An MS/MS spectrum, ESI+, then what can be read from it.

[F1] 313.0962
313.096 (100, C12H17N4O4S+ precursor), 285.101 (71, C11H17N4O3S+ (CO lost)), 268.075 (8, C11H14N3O3S+ (CH3NO lost)), 191.129 (6, C10H15N4+), 137.082 (4, C6H9N4+), 123.079 (7), 122.071 (52, C6H8N3+), 81.044 (8, C4H5N2+)
Tentative composition C12H17N4O4S+. Observed at 71 s.

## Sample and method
Source given for the study: environmental samples
Acquired on: Q Exactive
Preparation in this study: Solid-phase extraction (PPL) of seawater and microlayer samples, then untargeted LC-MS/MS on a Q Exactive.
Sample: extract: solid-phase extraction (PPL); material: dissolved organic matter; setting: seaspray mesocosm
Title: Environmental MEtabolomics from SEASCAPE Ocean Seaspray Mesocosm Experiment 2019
